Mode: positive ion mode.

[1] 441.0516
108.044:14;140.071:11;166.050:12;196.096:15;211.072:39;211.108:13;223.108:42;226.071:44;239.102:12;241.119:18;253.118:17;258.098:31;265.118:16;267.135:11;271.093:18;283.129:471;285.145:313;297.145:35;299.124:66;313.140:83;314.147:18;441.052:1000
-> Not annotated. Retention 328 s.

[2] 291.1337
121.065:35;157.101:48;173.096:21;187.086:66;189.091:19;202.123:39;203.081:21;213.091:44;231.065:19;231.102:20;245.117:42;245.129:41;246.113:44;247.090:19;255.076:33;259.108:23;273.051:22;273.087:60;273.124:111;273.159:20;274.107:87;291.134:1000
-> The ion is C15H19N2O4+. Retention 327 s.
Assigned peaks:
  291.134 C15H19N2O4+ (precursor)
  274.107 C15H16NO4+ (NH3 lost)
  273.124 C15H17N2O3+ (H2O lost)
  259.108 C14H15N2O3+ (CH4O lost)
  246.113 C14H16NO3+ (CH3NO lost)
  245.129 C14H17N2O2+ (CH2O2 lost)
  231.102 C14H15O3+ (CH4N2O lost)
  231.065 C13H11O4+ (C2H8N2 lost)
  213.091 C14H13O2+ (CH6N2O2 lost)
  203.081 C11H11N2O2+ (C4H8O2 lost)
  202.123 C13H16NO+ (C2H3NO3 lost)
  187.086 C11H11N2O+
  173.096 C12H13O+
  157.101 C12H13+
  121.065 C8H9O+

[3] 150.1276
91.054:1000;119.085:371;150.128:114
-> The ion is C10H16N+. Retention 331 s.
Assigned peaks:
  150.128 C10H16N+ (precursor)
  119.085 C9H11+ (CH5N lost)
  91.054 C7H7+ (C3H9N lost)

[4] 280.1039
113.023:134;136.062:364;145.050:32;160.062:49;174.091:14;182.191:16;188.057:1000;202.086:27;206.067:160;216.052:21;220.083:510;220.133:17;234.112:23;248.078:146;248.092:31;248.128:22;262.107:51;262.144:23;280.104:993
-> Likely formula C11H13N5O4 ([M+H]+, ion C11H14N5O4+). Retention 324 s.
Assigned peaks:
  280.104 C11H14N5O4+ (precursor)
  248.078 C10H10N5O3+ (CH4O lost)
  220.083 C9H10N5O2+ (C2H4O2 lost)
  206.067 C8H8N5O2+ (C3H6O2 lost)
  188.057 C8H6N5O+ (C3H8O3 lost)
  160.062 C7H6N5+
  136.062 C5H6N5+
  113.023 C5H5O3+
Structure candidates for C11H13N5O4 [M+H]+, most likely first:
  COC(=O)CC(Nc1ncnc2nc[nH]c12)C(=O)OC (in silico): 17%
  none of these: 83%

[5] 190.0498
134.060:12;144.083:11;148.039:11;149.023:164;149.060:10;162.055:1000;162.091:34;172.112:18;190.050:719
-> Best ion formula, uncertain: C10H8NO3+. Retention 317 s.
Assigned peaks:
  190.050 C10H8NO3+ (precursor)
  162.055 C9H8NO2+ (CO lost)
  149.023 C8H5O3+ (C2H3N lost)
Structure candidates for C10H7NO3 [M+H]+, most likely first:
  Kynurenic acid, O=C(O)c1cc(=O)c2ccccc2[nH]1: 18%
  none of these: 82%

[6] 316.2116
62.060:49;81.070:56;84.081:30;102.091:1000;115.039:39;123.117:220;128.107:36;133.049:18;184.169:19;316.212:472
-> Likely formula C16H29NO5 ([M+H]+, ion C16H30NO5+). Retention 323 s.
Assigned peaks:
  316.212 C16H30NO5+ (precursor)
  123.117 C9H15+
  102.091 C5H12NO+
  81.070 C6H9+
  62.060 C2H8NO+
Structure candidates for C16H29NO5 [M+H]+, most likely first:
  COC(=O)CCC(=O)OCCN1C(C)(C)CC(O)CC1(C)C: 11%
  CC1(C)CC(OC(=O)CCCC(=O)O)CC(C)(C)N1CCO (in silico): 3%
  COC(=O)CCC(=O)OC1CC(C)(C)N(CCO)C(C)(C)C1 (in silico): 3%
  none of these: 83%

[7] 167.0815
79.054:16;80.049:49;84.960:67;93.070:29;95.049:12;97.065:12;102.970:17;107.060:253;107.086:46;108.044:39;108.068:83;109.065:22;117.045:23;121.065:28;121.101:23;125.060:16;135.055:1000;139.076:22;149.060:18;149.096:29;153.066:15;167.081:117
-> Likely formula C8H10N2O2 ([M+H]+, ion C8H11N2O2+). Retention 317 s.
Assigned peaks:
  167.081 C8H11N2O2+ (precursor)
  135.055 C7H7N2O+ (CH4O lost)
  107.060 C6H7N2+ (C2H4O2 lost)
  80.049 C5H6N+ (C3H5NO2 lost)

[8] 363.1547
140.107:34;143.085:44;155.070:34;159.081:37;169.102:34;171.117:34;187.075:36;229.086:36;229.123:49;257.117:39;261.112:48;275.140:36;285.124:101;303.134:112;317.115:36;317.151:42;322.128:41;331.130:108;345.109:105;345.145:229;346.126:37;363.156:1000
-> Best ion formula, uncertain: C18H23N2O6+. This ion alone may not settle the call. Retention 326 s.
Assigned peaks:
  363.156 C18H23N2O6+ (precursor)
  345.145 C18H21N2O5+ (H2O lost)
  331.130 C17H19N2O5+ (CH4O lost)
  322.128 C16H20NO6+ (C2H3N lost)
  303.134 C16H19N2O4+ (C2H4O2 lost)
  285.124 C16H17N2O3+ (C2H6O3 lost)
  275.140 C15H19N2O3+ (C3H4O3 lost)
  261.112 C15H17O4+
  257.117 C16H17O3+
  229.123 C15H17O2+
  229.086 C14H13O3+
  187.075 C12H11O2+
  171.117 C13H15+
  169.102 C13H13+
  159.081 C11H11O+
  155.070 C8H11O3+
  143.085 C11H11+
  140.107 C8H14NO+

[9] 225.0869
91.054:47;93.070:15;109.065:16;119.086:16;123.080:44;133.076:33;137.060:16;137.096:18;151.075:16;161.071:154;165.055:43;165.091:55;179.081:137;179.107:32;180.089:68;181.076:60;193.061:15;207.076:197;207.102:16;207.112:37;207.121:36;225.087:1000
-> Likely formula C10H12N2O4 ([M+H]+, ion C10H13N2O4+). Retention 320 s.
Assigned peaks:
  225.087 C10H13N2O4+ (precursor)
  207.076 C10H11N2O3+ (H2O lost)
  193.061 C9H9N2O3+ (CH4O lost)
  180.089 C9H12N2O2+•
  179.081 C9H11N2O2+ (CH2O2 lost)
  165.055 C9H9O3+ (CH4N2O lost)
  161.071 C9H9N2O+ (CH2O2 + H2O lost)
  151.075 C9H11O2+ (CH2N2O2 lost)
  137.096 C9H13O+ (CN2O3 lost)
  137.060 C8H9O2+ (C2H4N2O2 lost)
  133.076 C8H9N2+ (C2H4O4 lost)
  123.080 C8H11O+
  119.086 C9H11+
  109.065 C7H9O+
  93.070 C7H9+
  91.054 C7H7+

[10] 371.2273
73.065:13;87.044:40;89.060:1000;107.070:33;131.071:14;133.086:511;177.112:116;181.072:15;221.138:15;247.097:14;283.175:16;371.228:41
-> The ion is C16H35O9+. Likely class: Organooxygen compounds. Retention 329 s.
Assigned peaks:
  371.228 C16H35O9+ (precursor)
  177.112 C8H17O4+
  133.086 C6H13O3+
  89.060 C4H9O2+

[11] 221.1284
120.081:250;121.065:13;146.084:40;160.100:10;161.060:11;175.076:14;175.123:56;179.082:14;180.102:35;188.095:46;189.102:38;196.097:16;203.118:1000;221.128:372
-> Likely formula C12H16N2O2 ([M+H]+, ion C12H17N2O2+). Retention 310 s.
Assigned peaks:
  221.128 C12H17N2O2+ (precursor)
  203.118 C12H15N2O+ (H2O lost)
  175.123 C11H15N2+ (CH2O2 lost)
  120.081 C8H10N+

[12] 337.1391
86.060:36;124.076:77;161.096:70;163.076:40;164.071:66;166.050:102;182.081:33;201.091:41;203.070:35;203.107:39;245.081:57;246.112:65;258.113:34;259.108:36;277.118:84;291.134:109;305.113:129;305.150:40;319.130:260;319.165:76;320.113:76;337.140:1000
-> The ion is C16H21N2O6+. Retention 322 s.
Assigned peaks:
  337.140 C16H21N2O6+ (precursor)
  320.113 C16H18NO6+ (NH3 lost)
  319.130 C16H19N2O5+ (H2O lost)
  305.113 C15H17N2O5+ (CH4O lost)
  291.134 C15H19N2O4+ (CH2O2 lost)
  277.118 C14H17N2O4+ (C2H4O2 lost)
  259.108 C14H15N2O3+ (C2H6O3 lost)
  258.113 C15H16NO3+ (CH5NO3 lost)
  246.112 C14H16NO3+ (C2H5NO3 lost)
  245.081 C14H13O4+ (C2H8N2O2 lost)
  203.107 C13H15O2+
  203.070 C12H11O3+
  201.091 C13H13O2+
  182.081 C9H12NO3+
  166.050 C8H8NO3+
  164.071 C9H10NO2+
  163.076 C10H11O2+
  161.096 C11H13O+
  124.076 C7H10NO+
  86.060 C4H8NO+

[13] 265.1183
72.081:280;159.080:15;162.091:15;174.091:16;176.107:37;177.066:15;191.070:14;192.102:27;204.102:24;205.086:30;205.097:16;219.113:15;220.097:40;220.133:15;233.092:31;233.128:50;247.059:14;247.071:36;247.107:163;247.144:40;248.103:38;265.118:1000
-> The ion is C13H17N2O4+. Retention 320 s.
Assigned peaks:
  265.118 C13H17N2O4+ (precursor)
  247.107 C13H15N2O3+ (H2O lost)
  233.092 C12H13N2O3+ (CH4O lost)
  220.097 C12H14NO3+ (CH3NO lost)
  219.113 C12H15N2O2+ (CH2O2 lost)
  205.097 C11H13N2O2+ (C2H4O2 lost)
  205.086 C12H13O3+ (CH4N2O lost)
  204.102 C12H14NO2+ (CH3NO2 lost)
  192.102 C11H14NO2+ (C2H3NO2 lost)
  191.070 C11H11O3+ (C2H6N2O lost)
  177.066 C9H9N2O2+ (C4H8O2 lost)
  176.107 C11H14NO+ (C2H3NO3 lost)
  174.091 C11H12NO+ (C2H5NO3 lost)
  162.091 C10H12NO+
  159.080 C11H11O+
  72.081 C4H10N+

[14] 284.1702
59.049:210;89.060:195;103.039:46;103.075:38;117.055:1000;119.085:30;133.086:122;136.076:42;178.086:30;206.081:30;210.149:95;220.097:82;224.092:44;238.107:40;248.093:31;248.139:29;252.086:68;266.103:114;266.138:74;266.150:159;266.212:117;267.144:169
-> Likely formula C11H22O7 ([M+NH4]+, ion C11H26NO7+). Likely class: Carboxylic acids and derivatives. Retention 330 s.
Assigned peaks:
  267.144 C11H23O7+ (NH3 lost)
  133.086 C6H13O3+
  117.055 C5H9O3+
  103.039 C4H7O3+
  89.060 C4H9O2+
  59.049 C3H7O+
Structure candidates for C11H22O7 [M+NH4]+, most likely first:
  COC(=O)COCCOCCOCCOCCO: 19%
  none of these: 81%

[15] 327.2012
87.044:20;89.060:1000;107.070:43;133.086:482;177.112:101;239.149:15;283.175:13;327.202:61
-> The ion is C14H31O8+. Likely class: Organooxygen compounds. Retention 314 s.
Assigned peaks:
  327.202 C14H31O8+ (precursor)
  177.112 C8H17O4+
  133.086 C6H13O3+
  107.070 C4H11O3+
  89.060 C4H9O2+

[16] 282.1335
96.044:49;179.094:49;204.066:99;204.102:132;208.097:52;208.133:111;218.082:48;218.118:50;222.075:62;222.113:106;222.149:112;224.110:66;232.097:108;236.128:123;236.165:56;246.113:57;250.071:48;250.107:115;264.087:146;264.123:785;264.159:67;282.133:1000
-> Likely formula C14H19NO5 ([M+H]+, ion C14H20NO5+). Retention 312 s.
Assigned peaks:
  282.133 C14H20NO5+ (precursor)
  264.123 C14H18NO4+ (H2O lost)
  250.107 C13H16NO4+ (CH4O lost)
  246.113 C14H16NO3+ (2 H2O lost)
  236.128 C13H18NO3+ (CH2O2 lost)
  232.097 C13H14NO3+ (CH6O2 lost)
  222.113 C12H16NO3+ (C2H4O2 lost)
  222.075 C11H12NO4+ (C3H8O lost)
  218.118 C13H16NO2+ (CH2O2 + H2O lost)
  218.082 C12H12NO3+ (C2H8O2 lost)
  208.133 C12H18NO2+ (C2H2O3 lost)
  208.097 C11H14NO3+ (C3H6O2 lost)
  204.102 C12H14NO2+ (C2H6O3 lost)
  204.066 C11H10NO3+ (C3H10O2 lost)
  96.044 C5H6NO+

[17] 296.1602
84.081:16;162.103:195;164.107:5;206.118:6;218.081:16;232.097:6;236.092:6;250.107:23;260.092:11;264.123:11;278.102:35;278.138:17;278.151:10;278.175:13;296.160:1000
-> Best ion formula, uncertain: C14H22N3O4+. This ion alone may not settle the call. Retention 333 s.
Assigned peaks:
  296.160 C14H22N3O4+ (precursor)
  278.151 C14H20N3O3+ (H2O lost)
  250.107 C13H16NO4+ (CH6N2 lost)
  218.081 C12H12NO3+ (C2H10N2O lost)
  162.103 C9H12N3+
  84.081 C5H10N+

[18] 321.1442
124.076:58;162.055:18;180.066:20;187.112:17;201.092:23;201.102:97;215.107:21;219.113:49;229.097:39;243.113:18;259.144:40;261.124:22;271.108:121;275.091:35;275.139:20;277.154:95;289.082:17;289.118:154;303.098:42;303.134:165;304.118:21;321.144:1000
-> Likely formula C16H20N2O5 ([M+H]+, ion C16H21N2O5+). Retention 325 s.
Assigned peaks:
  321.144 C16H21N2O5+ (precursor)
  304.118 C16H18NO5+ (NH3 lost)
  303.134 C16H19N2O4+ (H2O lost)
  289.118 C15H17N2O4+ (CH4O lost)
  277.154 C15H21N2O3+ (CO2 lost)
  275.139 C15H19N2O3+ (CH2O2 lost)
  275.091 C15H15O5+ (CH6N2 lost)
  271.108 C15H15N2O3+ (CH6O2 lost)
  261.124 C14H17N2O3+ (C2H4O2 lost)
  259.144 C15H19N2O2+ (CH2O3 lost)
  243.113 C14H15N2O2+ (C2H6O3 lost)
  229.097 C13H13N2O2+ (C3H8O3 lost)
  219.113 C12H15N2O2+
  215.107 C14H15O2+
  201.102 C12H13N2O+
  187.112 C13H15O+
  180.066 C9H10NO3+
  162.055 C9H8NO2+
  124.076 C7H10NO+

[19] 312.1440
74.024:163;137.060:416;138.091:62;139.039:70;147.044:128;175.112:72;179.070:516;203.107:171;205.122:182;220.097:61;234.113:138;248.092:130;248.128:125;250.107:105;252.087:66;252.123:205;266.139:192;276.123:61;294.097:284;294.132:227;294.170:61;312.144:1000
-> Likely formula C15H21NO6 ([M+H]+, ion C15H22NO6+). Retention 316 s.
Assigned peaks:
  312.144 C15H22NO6+ (precursor)
  276.123 C15H18NO4+ (2 H2O lost)
  266.139 C14H20NO4+ (CH2O2 lost)
  252.123 C13H18NO4+ (C2H4O2 lost)
  252.087 C12H14NO5+ (C3H8O lost)
  250.107 C13H16NO4+ (C2H6O2 lost)
  248.128 C14H18NO3+ (CH2O2 + H2O lost)
  248.092 C13H14NO4+ (C2H8O2 lost)
  234.113 C13H16NO3+ (C2H6O3 lost)
  220.097 C12H14NO3+ (C3H8O3 lost)
  205.122 C13H17O2+
  203.107 C13H15O2+
  179.070 C10H11O3+
  175.112 C12H15O+
  147.044 C9H7O2+
  139.039 C7H7O3+
  138.091 C8H12NO+
  137.060 C8H9O2+
  74.024 C2H4NO2+

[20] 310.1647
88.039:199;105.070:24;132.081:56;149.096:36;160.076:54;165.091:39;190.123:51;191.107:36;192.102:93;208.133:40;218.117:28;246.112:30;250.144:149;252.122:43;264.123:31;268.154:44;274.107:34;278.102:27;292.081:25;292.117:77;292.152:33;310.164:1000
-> The ion is C16H24NO5+. Retention 322 s.
Assigned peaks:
  310.164 C16H24NO5+ (precursor)
  268.154 C14H22NO4+ (C2H2O lost)
  264.123 C14H18NO4+ (C2H6O lost)
  252.122 C13H18NO4+ (C3H6O lost)
  250.144 C14H20NO3+ (C2H4O2 lost)
  246.112 C14H16NO3+ (C2H8O2 lost)
  218.117 C13H16NO2+ (C3H8O3 lost)
  208.133 C12H18NO2+
  192.102 C11H14NO2+
  191.107 C12H15O2+
  190.123 C12H16NO+
  165.091 C10H13O2+
  160.076 C10H10NO+
  149.096 C10H13O+
  132.081 C9H10N+
  105.070 C8H9+
  88.039 C3H6NO2+

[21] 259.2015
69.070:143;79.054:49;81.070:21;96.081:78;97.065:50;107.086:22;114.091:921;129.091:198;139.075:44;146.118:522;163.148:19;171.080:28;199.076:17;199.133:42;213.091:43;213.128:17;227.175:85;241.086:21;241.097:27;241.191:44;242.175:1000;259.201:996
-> Likely formula C13H26N2O3 ([M+H]+, ion C13H27N2O3+). Retention 330 s.
Assigned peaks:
  259.201 C13H27N2O3+ (precursor)
  242.175 C13H24NO3+ (NH3 lost)
  241.191 C13H25N2O2+ (H2O lost)
  227.175 C12H23N2O2+ (CH4O lost)
  199.133 C11H19O3+ (C2H8N2 lost)
  146.118 C7H16NO2+
  139.075 C8H11O2+
  129.091 C7H13O2+
  114.091 C6H12NO+
  97.065 C6H9O+
  96.081 C6H10N+
  79.054 C6H7+
  69.070 C5H9+
Structure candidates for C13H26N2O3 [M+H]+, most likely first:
  methyl 6-(6-aminohexanoylamino)hexanoate, COC(=O)CCCCCNC(=O)CCCCCN (in silico): 21%
  none of these: 79%

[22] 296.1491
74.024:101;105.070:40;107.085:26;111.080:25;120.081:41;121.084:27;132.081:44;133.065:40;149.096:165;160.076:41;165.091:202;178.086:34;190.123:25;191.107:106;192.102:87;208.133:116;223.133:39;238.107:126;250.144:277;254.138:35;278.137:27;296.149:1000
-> Likely formula C15H21NO5 ([M+H]+, ion C15H22NO5+). Retention 323 s.
Assigned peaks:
  296.149 C15H22NO5+ (precursor)
  254.138 C13H20NO4+ (C2H2O lost)
  250.144 C14H20NO3+ (CH2O2 lost)
  238.107 C12H16NO4+ (C3H6O lost)
  223.133 C13H19O3+ (C2H3NO2 lost)
  208.133 C12H18NO2+ (C3H4O3 lost)
  192.102 C11H14NO2+
  191.107 C12H15O2+
  190.123 C12H16NO+
  178.086 C10H12NO2+
  165.091 C10H13O2+
  160.076 C10H10NO+
  149.096 C10H13O+
  133.065 C9H9O+
  132.081 C9H10N+
  120.081 C8H10N+
  111.080 C7H11O+
  107.085 C8H11+
  105.070 C8H9+
  74.024 C2H4NO2+

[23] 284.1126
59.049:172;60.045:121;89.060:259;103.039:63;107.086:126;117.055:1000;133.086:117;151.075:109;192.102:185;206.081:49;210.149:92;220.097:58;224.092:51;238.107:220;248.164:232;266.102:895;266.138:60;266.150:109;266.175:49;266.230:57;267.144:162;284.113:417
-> The ion is C13H18NO6+. Retention 326 s.
Assigned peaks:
  284.113 C13H18NO6+ (precursor)
  266.102 C13H16NO5+ (H2O lost)
  238.107 C12H16NO4+ (CH2O2 lost)
  224.092 C11H14NO4+ (C2H4O2 lost)
  220.097 C12H14NO3+ (CH2O2 + H2O lost)
  206.081 C11H12NO3+ (C2H6O3 lost)
  192.102 C11H14NO2+ (C2H4O4 lost)
  151.075 C9H11O2+
  133.086 C6H13O3+
  117.055 C5H9O3+
  107.086 C8H11+
  103.039 C4H7O3+
  89.060 C4H9O2+
  60.045 C2H6NO+
  59.049 C3H7O+

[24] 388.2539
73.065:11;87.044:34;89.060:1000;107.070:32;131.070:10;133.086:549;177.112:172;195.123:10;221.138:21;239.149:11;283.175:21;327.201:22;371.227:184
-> Best structure, with high confidence: Octaethylene glycol, OCCOCCOCCOCCOCCOCCOCCOCCO (C16H34O9, [M+NH4]+). Retention 328 s.
Assigned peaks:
  371.227 C16H35O9+ (NH3 lost)
  177.112 C8H17O4+
  133.086 C6H13O3+
  89.060 C4H9O2+
Structure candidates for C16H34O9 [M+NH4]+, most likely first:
  Octaethylene glycol, OCCOCCOCCOCCOCCOCCOCCOCCO: 91%
  none of these: 9%

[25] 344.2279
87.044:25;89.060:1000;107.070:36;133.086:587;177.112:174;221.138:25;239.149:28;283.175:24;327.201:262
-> Best structure, with high confidence: heptaethylene glycol, OCCOCCOCCOCCOCCOCCOCCO (C14H30O8, [M+NH4]+). Likely class: Organooxygen compounds. Retention 312 s.
Assigned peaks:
  327.201 C14H31O8+ (NH3 lost)
  177.112 C8H17O4+
  133.086 C6H13O3+
  89.060 C4H9O2+
Structure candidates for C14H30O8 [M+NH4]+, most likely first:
  heptaethylene glycol, OCCOCCOCCOCCOCCOCCOCCO: 96%
  none of these: 4%

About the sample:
Listed for the study as a whole: Synechococcus, environmental samples
Acquired on: Q Exactive
Preparation in this study: Positive mode LC-MS/MS on a Q Exactive; marine dissolved organic matter and algal extracts.
Method: positive mode MS/MS, Q Exactive
Data set: DOM Interlab-LCMS 2021 - lab22
